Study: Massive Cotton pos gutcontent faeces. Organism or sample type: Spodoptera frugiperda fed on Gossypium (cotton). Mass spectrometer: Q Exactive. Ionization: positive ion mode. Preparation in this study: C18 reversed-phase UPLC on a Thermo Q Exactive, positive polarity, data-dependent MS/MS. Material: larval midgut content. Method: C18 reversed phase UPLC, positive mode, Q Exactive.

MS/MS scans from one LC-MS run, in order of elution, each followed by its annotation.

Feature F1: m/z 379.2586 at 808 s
68.909=0.04
79.055=0.11 C6H7+
81.071=0.05 C6H9+
82.992=0.04
83.061=0.17 C4H7N2+
84.045=0.27 C4H6NO+
93.070=0.10 C7H9+
95.086=0.04 C7H11+
101.071=0.08 C4H9N2O+
107.086=0.04 C8H11+
121.101=0.13 C9H13+
127.025=0.04
129.066=0.47 C5H9N2O2+
130.050=1.00 C5H8NO3+
135.117=0.06 C10H15+
137.977=0.04
147.077=0.41 C5H11N2O3+
153.023=0.04
215.179=0.15 C16H23+
217.186=0.06
217.199=0.04
233.191=0.07 C16H25O+
265.141=0.11
331.943=0.05
358.162=0.06
Interpretation: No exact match. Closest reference: FA 16:1 amide of glutamine ([M+H]+ 383.2904), shifted by -4.0313 (-H4). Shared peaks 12, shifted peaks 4. Likely C21H34N2O4, observed as [M+H]+. Reads as four fewer hydrogens (two more double bonds or rings). Treat the relationship as a lead only.

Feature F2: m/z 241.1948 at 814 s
55.038=0.05
57.071=0.04 C4H9+
69.071=0.05 C5H9+
79.013=0.04
83.086=0.06 C6H11+
117.070=0.19 C9H9+
121.101=0.09 C9H13+
133.101=0.09 C10H13+
140.953=0.04
145.101=0.06 C11H13+ (C7H12 lost)
147.117=0.07 C11H15+ (C7H10 lost)
152.904=0.05
159.117=0.84 C12H15+ (C6H10 lost)
171.117=0.15 C13H15+ (C5H10 lost)
173.133=0.27 C13H17+ (C5H8 lost)
185.133=0.18 C14H17+ (C4H8 lost)
197.195=0.05
199.148=0.19 C15H19+ (C3H6 lost)
200.116=0.05
223.169=0.06
239.122=0.04
241.195=1.00 C18H25+ precursor
Interpretation: Composition C18H25+; not identified further.

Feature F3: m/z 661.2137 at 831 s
400.153=0.05
429.192=0.21
455.172=0.07
457.188=0.03
473.182=0.14
483.166=0.07
501.176=0.12
502.185=0.05
502.220=0.05 C25H35ClF2NO5+
527.156=0.12
529.209=0.05
530.217=0.27
539.193=0.31 C27H31ClF3N2O4+
540.196=0.25 C27H33ClF2NO6+
546.212=0.12 C29H31F3NO6+
557.203=0.35 C27H33ClF3N2O5+
558.206=0.11
570.171=0.03
573.198=0.06
574.206=1.00
589.229=0.04 C28H37ClF3N2O6+ (C2O3 lost)
601.192=0.07 C28H33ClF3N2O7+ (C2H4O2 lost)
602.194=0.07
615.209=0.29 C29H35ClF3N2O7+ (CH2O2 lost)
617.225=0.06 C29H37ClF3N2O7+ (CO2 lost)
633.217=0.05
643.203=0.42 C30H35ClF3N2O8+ (H2O lost)
661.213=0.09 C30H37ClF3N2O9+ precursor
Interpretation: Best formula C30H36ClF3N2O9 as [M+H]+; not identified further.

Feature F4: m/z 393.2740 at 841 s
79.055=0.07 C6H7+
83.061=0.16 C4H7N2+
84.045=0.34 C4H6NO+
95.086=0.09 C7H11+
101.071=0.08 C4H9N2O+
107.086=0.07 C8H11+
115.992=0.05
121.102=0.08 C9H13+
129.066=0.45 C5H9N2O2+
130.050=1.00 C5H8NO3+
147.077=0.42 C5H11N2O3+
159.117=0.07
194.776=0.05
217.919=0.08
217.929=0.07
247.206=0.08 C17H27O+
329.204=0.05
Interpretation: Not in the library, but it fragments like FA 19:2 amide of glutamine offset by -30.0470 = -C2H6. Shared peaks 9, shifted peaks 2. That gives C22H36N2O4 ([M+H]+). The link is tentative.

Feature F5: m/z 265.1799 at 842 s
57.071=0.14 C4H9+
61.918=0.05
65.963=0.05
81.070=0.08 C6H9+
95.086=0.06 C7H11+
107.050=1.00 C7H7O+
149.060=0.63 C9H9O2+
149.096=0.07 C10H13O+
167.070=0.19 C9H11O3+ (C7H14 lost)
182.902=0.10
183.956=0.07
186.802=0.06
196.118=0.11
200.974=0.06
218.984=0.10
220.861=0.07
265.179=0.10 C16H25O3+ precursor
Interpretation: Ion C16H25O3+, likely [M+H]+ of C16H24O3; structure open.
Chance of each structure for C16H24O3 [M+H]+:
- CCCCCCCOC(=O)CCc1ccc(O)cc1 (in silico) (0.07)
- propyl 3-(3-tert-butyl-4-hydroxyphenyl)propanoate, CCCOC(=O)CCc1ccc(O)c(C(C)(C)C)c1 (0.04)
- other (0.89)

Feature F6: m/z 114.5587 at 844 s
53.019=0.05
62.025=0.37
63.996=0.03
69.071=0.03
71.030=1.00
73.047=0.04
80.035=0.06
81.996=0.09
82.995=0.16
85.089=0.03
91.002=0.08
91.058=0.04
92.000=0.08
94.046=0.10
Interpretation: Unassigned.

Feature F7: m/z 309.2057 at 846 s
57.071=0.29 C4H9+
83.086=0.20 C6H11+
115.039=0.83 C5H7O3+
119.086=0.07 C9H11+
123.045=0.06 C7H7O2+
133.101=0.20 C10H13+
137.060=0.27 C8H9O2+
147.117=0.09 C11H15+
151.112=0.09 C10H15O+
153.055=0.10 C8H9O3+
165.055=0.32 C9H9O3+
175.112=0.29 C12H15O+
179.107=0.23 C11H15O2+
183.065=0.07 C9H11O4+
193.122=1.00 C12H17O2+
197.081=0.22 C10H13O4+
203.106=0.08
211.133=0.08 C12H19O3+ (C6H10O lost)
221.117=0.69 C13H17O3+ (C5H12O lost)
221.189=0.06
225.149=0.10 C13H21O3+ (C5H8O lost)
239.128=0.09 C13H19O4+ (C5H10 lost)
249.185=0.31 C16H25O2+ (C2H4O2 lost)
253.143=0.35
263.199=0.06
277.180=0.21 C17H25O3+ (CH4O lost)
281.211=0.66 C17H29O3+ (CO lost)
309.206=0.29 C18H29O4+ precursor
Interpretation: Composition C18H29O4+; not identified further.

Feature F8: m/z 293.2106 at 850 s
55.018=0.17 C3H3O+
67.055=0.05 C5H7+
69.070=0.09 C5H9+
81.070=0.07 C6H9+
91.055=0.04 C7H7+
93.070=0.06 C7H9+
95.086=0.03
97.065=1.00 C6H9O+
105.070=0.07 C8H9+
107.050=0.05 C7H7O+
109.102=0.04 C8H13+
119.086=0.04
123.080=0.03
131.086=0.04
133.101=0.08 C10H13+
135.116=0.03
137.096=0.04 C9H13O+
145.101=0.04
147.117=0.04 C11H15+
149.096=0.12 C10H13O+
151.112=0.04 C10H15O+
159.117=0.04
163.112=0.07 C11H15O+
179.143=0.07 C12H19O+
183.117=0.04
247.206=0.10 C17H27O+ (CH2O2 lost)
275.201=0.73 C18H27O2+ (H2O lost)
293.211=0.12 C18H29O3+ precursor
Interpretation: Composition C18H29O3+; not identified further.

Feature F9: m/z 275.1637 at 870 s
95.086=0.04 C7H11+
107.086=0.07 C8H11+
121.102=0.06 C9H13+
133.101=0.04 C10H13+
145.101=0.04 C11H13+
149.096=0.50 C10H13O+
159.117=0.05 C12H15+
165.091=0.07 C10H13O2+
173.096=0.05 C12H13O+
175.112=0.07 C12H15O+
185.132=0.04
187.112=0.14 C13H15O+ (C4H8O2 lost)
187.148=0.09 C14H19+ (C3H4O3 lost)
189.127=0.06 C13H17O+ (C4H6O2 lost)
199.149=0.06
200.120=0.04
201.091=0.04 C13H13O2+ (C4H10O lost)
201.164=0.26 C15H21+ (C2H2O3 lost)
213.164=0.07 C16H21+ (CH2O3 lost)
214.135=0.05
215.143=0.19 C15H19O+ (C2H4O2 lost)
219.101=0.17 C13H15O3+ (C4H8 lost)
229.159=0.70 C16H21O+ (CH2O2 lost)
233.117=0.12
247.169=0.10 C16H23O2+ (CO lost)
257.081=0.06
257.153=0.35 C17H21O2+ (H2O lost)
275.164=1.00 C17H23O3+ precursor
Interpretation: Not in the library, but it fragments like Terrecyclic Acid (C=C1C(=O)CC2C3CCC(C(=O)O)C12CC3(C)C) offset by +26.0157 = +C2H2. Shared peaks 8, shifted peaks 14. Ion C17H23O3+, neutral C17H22O3. The link is tentative.

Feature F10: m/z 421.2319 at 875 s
50.987=0.02
85.971=0.02
140.068=0.02
146.982=0.25 C2H5NaO4P+
187.071=0.02
203.044=0.04 C6H13NaO4P+
221.055=0.09 C6H15NaO5P+
267.315=0.02
321.144=0.27 C12H27NaO6P+
421.232=1.00 C18H39NaO7P+ precursor
Interpretation: Ion C18H39NaO7P+, likely [M+Na]+ of C18H39O7P; structure open. Class: Organic phosphoric acids and derivatives.
Chance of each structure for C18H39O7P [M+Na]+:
- Tri(butoxyethyl)phosphate, CCCCOCCOP(=O)(OCCOCCCC)OCCOCCCC (0.17)
- other (0.83)

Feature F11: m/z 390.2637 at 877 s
67.055=0.08 C5H7+
81.070=0.16 C6H9+
83.061=0.09
84.045=0.80 C4H6NO+
93.070=0.08 C7H9+
95.086=0.11 C7H11+
102.055=0.74 C4H8NO2+
107.086=0.06 C8H11+
109.102=0.09 C8H13+
121.101=0.08 C9H13+
123.117=0.05 C9H15+
130.050=1.00 C5H8NO3+
133.101=0.04 C10H13+
135.117=0.08 C10H15+
145.101=0.04 C11H13+
149.133=0.08 C11H17+
159.117=0.05 C12H15+
163.148=0.04
173.133=0.06 C13H17+
187.148=0.04
243.211=0.11 C18H27+
261.221=0.42 C18H29O+
316.263=0.05
327.232=0.12
344.258=0.12
362.268=0.04
372.253=0.07 C23H34NO3+ (H2O lost)
390.264=0.34 C23H36NO4+ precursor
Interpretation: Composition C23H36NO4+; not identified further.

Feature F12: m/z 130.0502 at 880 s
71.050=0.06 C4H7O+ (CHNO2 lost)
72.081=0.06
74.097=0.04
84.045=1.00 C4H6NO+ (CH2O2 lost)
85.007=0.12
85.029=0.04 C4H5O2+ (CH3NO lost)
85.040=0.04
87.005=0.05
88.040=0.09 C3H6NO2+ (C2H2O lost)
108.023=0.12
126.972=0.11
130.050=0.25 C5H8NO3+ precursor
Interpretation: Composition C5H8NO3+; not identified further. May be an in-source fragment.

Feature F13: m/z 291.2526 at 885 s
50.996=0.05
51.052=0.05
57.071=0.25 C4H9+
69.071=0.08 C5H9+
71.086=0.25 C5H11+
74.920=0.05
81.070=0.08 C6H9+
83.086=0.07 C6H11+
85.102=0.34 C6H13+
89.060=1.00
95.086=0.16 C7H11+
107.086=0.07 C8H11+
109.102=0.13 C8H13+
121.101=0.06 C9H13+
123.117=0.08 C9H15+
128.111=0.05
133.086=0.23
151.097=0.39 C6H15O4+
161.133=0.05
236.098=0.05
273.259=0.13
Interpretation: Ion C16H35O4+, likely [M+H]+ of C16H34O4; structure open.
Chance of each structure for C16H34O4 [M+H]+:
- 2-[2-(2-decoxyethoxy)ethoxy]ethanol, CCCCCCCCCCOCCOCCOCCO (0.61)
- other (0.39)

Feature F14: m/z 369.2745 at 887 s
81.070=0.05 C6H9+
83.061=0.11 C4H7N2+
84.045=0.25 C4H6NO+
93.070=0.04
95.086=0.05 C7H11+
101.071=0.07 C4H9N2O+
102.055=0.03
107.086=0.06 C8H11+
121.040=0.03
121.101=0.14 C9H13+
129.066=0.32 C5H9N2O2+
130.050=1.00 C5H8NO3+
135.117=0.07 C10H15+
142.094=0.03
147.076=0.52 C5H11N2O3+
149.132=0.04
184.967=0.03
205.195=0.08 C15H25+
207.880=0.03
214.086=0.03
216.040=0.03
223.206=0.07 C15H27O+
240.231=0.05
330.164=0.04
344.162=0.04
352.248=0.07
358.384=0.04
369.276=0.09 C20H37N2O4+ precursor
Interpretation: Ion C20H37N2O4+, likely [M+H]+ of C20H36N2O4; structure open. Class: Carboxylic acids and derivatives.

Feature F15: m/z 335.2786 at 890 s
57.071=0.08 C4H9+
69.070=0.08 C5H9+
71.086=0.10 C5H11+
81.071=0.11 C6H9+
84.909=0.06
85.102=0.09 C6H13+
89.060=0.38
93.070=0.07 C7H9+
95.086=0.08 C7H11+
107.086=0.08 C8H11+
119.086=0.07 C9H11+
121.101=0.09 C9H13+
123.080=0.14 C8H11O+
133.086=0.12
133.102=0.06 C10H13+
165.127=0.10 C11H17O+
167.845=0.06
179.143=1.00 C12H19O+
195.123=0.11 C8H19O5+
217.163=0.07
217.942=0.12
219.141=0.06
250.291=0.07
279.195=0.23
293.174=0.09
300.994=0.06
316.668=0.07
317.250=0.11
Interpretation: Ion C18H39O5+, likely [M+H]+ of C18H38O5; structure open.
Chance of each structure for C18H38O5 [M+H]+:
- 2-[2-[2-(2-decoxyethoxy)ethoxy]ethoxy]ethanol, CCCCCCCCCCOCCOCCOCCOCCO (0.48)
- other (0.52)

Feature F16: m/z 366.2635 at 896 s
60.045=0.28 C2H6NO+
67.055=0.03
79.055=0.02
81.070=0.06 C6H9+
88.040=0.12 C3H6NO2+
93.071=0.03
95.086=0.05 C7H11+
106.050=1.00 C3H8NO3+
107.086=0.03
109.102=0.03
121.101=0.05 C9H13+
135.117=0.04 C10H15+
149.133=0.04
163.148=0.03
173.133=0.03
184.073=0.03
243.211=0.04 C18H27+
261.221=0.14 C18H29O+
348.254=0.02
366.264=0.11 C21H36NO4+ precursor
Interpretation: Ion C21H36NO4+, likely [M+H]+ of C21H35NO4; structure open.

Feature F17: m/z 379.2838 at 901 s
57.070=0.18 C4H9+
69.070=0.09 C5H9+
85.065=0.20 C5H9O+
109.125=0.07
114.147=0.07
123.117=0.08 C9H15+
177.127=0.13 C12H17O+
221.084=0.09
263.200=0.19
287.297=0.07
292.128=0.08
328.924=0.07
361.274=1.00 C23H37O3+ (H2O lost)
371.443=0.07
379.284=0.20 C23H39O4+ precursor
Interpretation: Composition C23H39O4+; not identified further.

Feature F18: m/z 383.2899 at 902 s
57.071=0.04
67.055=0.04
69.070=0.04 C5H9+
81.071=0.04
83.061=0.15 C4H7N2+
83.086=0.03
84.045=0.20 C4H6NO+
92.023=0.03
95.086=0.04
97.102=0.03
101.071=0.11 C4H9N2O+
102.056=0.03
109.101=0.03
121.102=0.04 C9H13+
129.066=0.39 C5H9N2O2+
130.050=1.00 C5H8NO3+
135.117=0.04 C10H15+
147.076=0.42 C5H11N2O3+
217.146=0.03
219.211=0.03
225.152=0.05
237.222=0.08 C16H29O+
254.248=0.06 C16H32NO+
342.287=0.03
351.293=0.34
351.793=0.08
362.800=0.10
363.302=0.06
Interpretation: [M+H]+ of FA 16:1 amide of glutamine, C21H38N2O4.

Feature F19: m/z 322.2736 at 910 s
62.061=1.00 C2H8NO+
95.086=0.10 C7H11+
104.086=0.05
109.102=0.06 C8H13+
121.102=0.07 C9H13+
165.108=0.05
201.248=0.06
208.944=0.06
217.997=0.10
227.736=0.06
275.004=0.07
281.052=0.08
299.062=0.25
302.872=0.05
305.250=0.06
322.273=0.28 C20H36NO2+ precursor
Interpretation: [M+H]+ of NAE 18:3, C20H35NO2 (rule-based lipid annotation).

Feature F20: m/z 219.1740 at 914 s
54.002=0.07
69.071=0.13 C5H9+
81.070=0.08 C6H9+
93.071=0.06 C7H9+
95.086=0.08 C7H11+
101.035=0.06
105.070=0.09 C8H9+
107.086=0.10 C8H11+
109.102=0.18 C8H13+
114.883=0.06
119.050=0.06 C8H7O+
119.086=0.09 C9H11+
121.030=0.07
121.101=0.12 C9H13+ (C6H10O lost)
135.081=0.07 C9H11O+ (C6H12 lost)
144.169=0.06
145.101=0.27 C11H13+ (C4H10O lost)
149.132=0.07 C11H17+ (C4H6O lost)
153.071=0.07
154.942=0.08
159.117=0.18 C12H15+ (C3H8O lost)
161.132=0.13 C12H17+ (C3H6O lost)
163.112=0.07 C11H15O+ (C4H8 lost)
173.133=0.09 C13H17+ (C2H6O lost)
174.021=0.06
195.072=0.06
201.164=0.59 C15H21+ (H2O lost)
219.174=1.00 C15H23O+ precursor
Interpretation: Composition C15H23O+; not identified further.

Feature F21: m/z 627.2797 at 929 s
57.994=0.03
62.079=0.04
101.071=0.05 C4H9N2O+
130.050=0.09 C5H8NO3+
304.729=0.03
355.255=0.04
451.212=0.04
462.172=0.03 C30H24NO4+
465.229=0.24 C29H29N4O2+
466.237=0.07
477.227=0.10
495.275=0.07
501.888=0.04
515.242=0.04
533.255=0.30
536.241=0.30 C29H34N3O7+ (C6H5N lost)
538.258=0.39 C29H36N3O7+ (C6H3N lost)
539.222=0.05
539.266=0.67 C32H35N4O4+ (C3H4O3 lost)
563.261=0.04
565.281=0.15 C34H37N4O4+ (CH2O3 lost)
569.088=0.03
583.293=0.05 C34H39N4O5+ (CO2 lost)
591.260=0.20
602.881=0.03
609.217=0.06
609.271=0.72 C35H37N4O6+ (H2O lost)
627.281=1.00 C35H39N4O7+ precursor
Interpretation: Ion C35H39N4O7+, likely [M+H]+ of C35H38N4O7; structure open. Class: Tetrapyrroles and derivatives.

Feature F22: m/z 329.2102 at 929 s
129.019=0.05
139.003=0.03
157.013=0.03
171.080=0.03
185.081=0.02
187.112=1.00 C13H15O+
199.112=0.05 C14H15O+
213.127=0.07 C15H17O+
227.143=0.10 C16H19O+
269.190=0.17 C19H25O+ (C2H4O2 lost)
329.210=0.46 C21H29O3+ precursor
Interpretation: Ion C21H29O3+, likely [M+H]+ of C21H28O3; structure open. Class: Prenol lipids.
Chance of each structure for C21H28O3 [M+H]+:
- methyl 7-oxodehydroabietate, COC(=O)C1(C)CCCC2(C)c3ccc(C(C)C)cc3C(=O)CC12 (0.49)
- COC(=O)C1(C)CCCC2(C)c3cc(O)c(C(C)C)cc3C=CC12 (0.14)
- C=C(C)c1cc(O)cc2c1CCC1C(C)(C(=O)OC)CCCC21C (0.06)
- other (0.31)
